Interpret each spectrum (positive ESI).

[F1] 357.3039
# large, > 50 %
135.1184 [C10H15+] / 121.1028 [C9H13+] / 265.2551 [C18H33O+ loss of C3H8O3] / 95.0863 [C7H11+] / 247.2456
# medium, 15–50 %
339.2935 / 149.1342 / 109.1022 [C8H13+] / 93.0712 [C7H9+] / 97.1026 [C7H13+]
ID: Ion C21H41O4+, likely [M+H]+ of C21H40O4; structure open. Likely class: Glycerolipids. (p = 0.98). RT = 487 s

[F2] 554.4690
# large, > 50 %
89.0609 / 177.1149 / 257.2506
# medium, 15–50 %
471.3735 / 169.1973 / 85.1028 / 133.0877 / 213.2238 / 71.0866 [C5H11+] / 472.3745
ID: The ion is C29H64NO8+. Likely class: Organooxygen compounds. (p = 0.99). RT = 500 s

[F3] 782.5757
# large, > 50 %
146.9834 / 782.5753 [precursor] / 723.5010 [C39H73NaO8P+ loss of C3H9N] / 599.5066
# medium, 15–50 %
184.0755 [C12H10NO+] / 577.5248 [C37H69O4+] / 724.5049 / 600.5096
# small, ≤ 15 %
578.5294 / 309.2825
ID: Ion C42H82NNaO8P+, likely [M+Na]+ of C42H82NO8P; structure open. Likely class: Glycerophospholipids. (p = 0.96). RT = 512 s

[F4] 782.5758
# large, > 50 %
146.9834 / 782.5748 [precursor] / 184.0753 [C12H10NO+] / 723.5007 [C39H73NaO8P+ loss of C3H9N] / 599.5070
# medium, 15–50 %
577.5247 [C37H69O4+] / 724.5038 / 600.5105 / 779.5345 / 578.5286
ID: Ion C42H82NNaO8P+, likely [M+Na]+ of C42H82NO8P; structure open. Likely class: Glycerophospholipids. (p = 0.96). RT = 520 s

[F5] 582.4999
# large, > 50 %
89.0607 / 257.2509 / 315.2928
# medium, 15–50 %
147.1032 [C7H15O3+] / 131.1083 [C7H15O2+] / 85.1023 [C6H13+] / 169.1965 [C12H25+] / 316.2951
# small, ≤ 15 %
258.2548 / 113.1332 [C8H17+]
ID: The ion is C31H68NO8+. Likely class: Organooxygen compounds. (p = 0.96). RT = 536 s

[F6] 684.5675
# large, > 50 %
301.2766 / 169.1966 [C12H25+] / 213.2229 [C14H29O+]
# medium, 15–50 %
85.1020 [C6H13+] / 117.0921 [C6H13O2+] / 257.2496 [C16H33O2+] / 175.1347 [C9H19O3+] / 89.0605 / 191.1299 / 359.3192
ID: The ion is C36H78NO10+. Likely class: Organooxygen compounds. (p = 0.97). RT = 542 s

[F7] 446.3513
# large, > 50 %
267.2709 [C18H35O+]
# medium, 15–50 %
95.0860 [C7H11+] / 109.1016 [C8H13+] / 85.1018 [C6H13+] / 268.2731 / 97.1026 [C7H13+] / 123.1173 [C9H15+]
# small, ≤ 15 %
81.0702 [C6H9+] / 249.2593 [C18H33+] / 111.1171 [C8H15+]
ID: Ion C24H48NO6+, likely [M+NH4]+ of C24H44O6; structure open. Likely class: Carboxylic acids and derivatives. (p = 0.97). RT = 562 s.
Ranked candidates for C24H44O6 [M+NH4]+: 48% Stearolac, CCCCCCCCCCCCCCCCCC(=O)OC(C)C(=O)OC(C)C(=O)O | 18% 2-[2-(16-methylheptadecanoyloxy)propanoyloxy]propanoic acid, CC(C)CCCCCCCCCCCCCCC(=O)OC(C)C(=O)OC(C)C(=O)O | 6% 2-(2-hydroxypropanoyloxy)propanoyl octadecanoate, CCCCCCCCCCCCCCCCCC(=O)OC(=O)C(C)OC(=O)C(C)O | 4% 2-(2-hydroxypropanoyloxy)-2-methyl-3-oxoicosanoic acid, CCCCCCCCCCCCCCCCCC(=O)C(C)(OC(=O)C(C)O)C(=O)O | 24% other

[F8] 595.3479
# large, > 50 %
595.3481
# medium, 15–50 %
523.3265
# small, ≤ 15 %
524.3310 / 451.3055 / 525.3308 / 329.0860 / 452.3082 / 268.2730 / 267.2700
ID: Ion C30H52NaO10+, likely [M+Na]+ of C30H52O10; structure open. Likely class: Carboxylic acids and derivatives. (p = 0.97). RT = 571 s.
Ranked candidates for C30H52O10 [M+Na]+: 23% CC(C)CCCCCCCCCCCCCCC(=O)OC(C)C(=O)OC(C)C(=O)OC(C)C(=O)OC(C)C(=O)O | 15% CCCCCCCCCCCCCCCCCC(=O)OC(C)C(=O)OC(C)C(=O)OC(C)C(=O)OC(C)C(=O)O | 62% other

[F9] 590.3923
# large, > 50 %
267.2694 [C18H35O+]
# medium, 15–50 %
523.3260 [C29H47O8+ loss of CH9NO2] / 145.0501 [C6H9O4+] / 268.2731
# small, ≤ 15 %
217.0718 [C9H13O6+] / 339.2910 [C21H39O3+] / 95.0857 [C7H11+] / 411.3118 [C24H43O5+] / 109.1013 [C8H13+] / 249.2589 [C18H33+]
ID: Ion C30H56NO10+, likely [M+NH4]+ of C30H52O10; structure open. This ion alone may not settle the call. (p = 0.91). RT = 573 s

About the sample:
Source given for the study: food metagenome
Instrument: maXis
Preparation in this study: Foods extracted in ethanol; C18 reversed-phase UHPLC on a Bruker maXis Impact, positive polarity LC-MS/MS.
Sample: material: food; extract: ethanol; dose: 1x dilution; method: C18 RP-UHPLC, positive mode, maXis Impact
Dataset: FOOD Project - Plate 1
